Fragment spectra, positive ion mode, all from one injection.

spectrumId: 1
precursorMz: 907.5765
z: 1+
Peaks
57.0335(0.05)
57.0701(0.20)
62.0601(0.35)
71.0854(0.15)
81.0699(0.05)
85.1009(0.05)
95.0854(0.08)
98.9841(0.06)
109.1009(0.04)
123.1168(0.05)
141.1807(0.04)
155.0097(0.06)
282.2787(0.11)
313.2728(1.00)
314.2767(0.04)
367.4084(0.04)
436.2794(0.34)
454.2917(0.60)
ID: Composition C42H89N2O14P2+; not identified further. Likely class: Glycerophospholipids. Elutes at 7.7 min.
Peak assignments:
  m/z 57.0335 C3H5O+
  m/z 57.0701 C4H9+
  m/z 62.0601 C2H8NO+
  m/z 71.0854 C5H11+
  m/z 81.0699 C6H9+
  m/z 85.1009 C6H13+
  m/z 95.0854 C7H11+
  m/z 98.9841 H4O4P+
  m/z 123.1168 C9H15+
  m/z 155.0097 C3H8O5P+
  m/z 282.2787 C18H36NO+
  m/z 313.2728 C19H37O3+
  m/z 436.2794 C21H43NO6P+
  m/z 454.2917 C21H45NO7P+

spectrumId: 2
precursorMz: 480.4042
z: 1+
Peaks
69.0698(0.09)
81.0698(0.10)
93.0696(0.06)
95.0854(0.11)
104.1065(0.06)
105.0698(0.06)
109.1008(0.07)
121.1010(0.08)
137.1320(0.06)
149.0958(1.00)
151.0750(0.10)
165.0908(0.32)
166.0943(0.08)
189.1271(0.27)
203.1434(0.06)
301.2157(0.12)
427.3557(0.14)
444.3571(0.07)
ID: Likely formula C29H50O4 ([M+NH4]+, ion C29H54NO4+). Likely class: Prenol lipids. Elutes at 7.5 min.
Ranked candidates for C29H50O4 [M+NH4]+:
  Cc1c(C)c2c(c(C)c1O)CCC(C)(CCCC(C)CCCC(C)(O)CCCC(C)(C)O)O2, p=9%
  Cc1c(C)c2c(c(C)c1O)CCC(C)(CCCC(C)CC(O)CC(C)CCCC(C)(C)O)O2, p=3%
  other, p=88%
Peak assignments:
  m/z 69.0698 C5H9+
  m/z 81.0698 C6H9+
  m/z 93.0696 C7H9+
  m/z 95.0854 C7H11+
  m/z 105.0698 C8H9+
  m/z 109.1008 C8H13+
  m/z 121.1010 C9H13+
  m/z 137.1320 C10H17+
  m/z 149.0958 C10H13O+
  m/z 151.0750 C9H11O2+
  m/z 165.0908 C10H13O2+
  m/z 189.1271 C13H17O+
  m/z 203.1434 C14H19O+
  m/z 427.3557 C29H47O2+ (loss of 2 H2O + NH3)

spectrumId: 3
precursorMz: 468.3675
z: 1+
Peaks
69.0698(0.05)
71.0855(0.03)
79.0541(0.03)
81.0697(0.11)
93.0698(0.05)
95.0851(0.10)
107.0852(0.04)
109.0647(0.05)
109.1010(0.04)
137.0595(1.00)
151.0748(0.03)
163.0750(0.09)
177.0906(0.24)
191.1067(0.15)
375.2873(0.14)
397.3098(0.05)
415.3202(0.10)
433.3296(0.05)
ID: Composition C27H50NO5+; not identified further. Elutes at 7.7 min.
Peak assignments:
  m/z 69.0698 C5H9+
  m/z 81.0697 C6H9+
  m/z 93.0698 C7H9+
  m/z 95.0851 C7H11+
  m/z 107.0852 C8H11+
  m/z 109.0647 C7H9O+
  m/z 137.0595 C8H9O2+
  m/z 163.0750 C10H11O2+
  m/z 177.0906 C11H13O2+
  m/z 191.1067 C12H15O2+
  m/z 375.2873 C24H39O3+ (loss of C3H11NO2)
  m/z 397.3098 C27H41O2+ (loss of H9NO3)
  m/z 415.3202 C27H43O3+ (loss of 2 H2O + NH3)
  m/z 433.3296 C27H45O4+ (loss of H2O + NH3)

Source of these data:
Organism: Mus musculus
MS platform: Q Exactive
Study: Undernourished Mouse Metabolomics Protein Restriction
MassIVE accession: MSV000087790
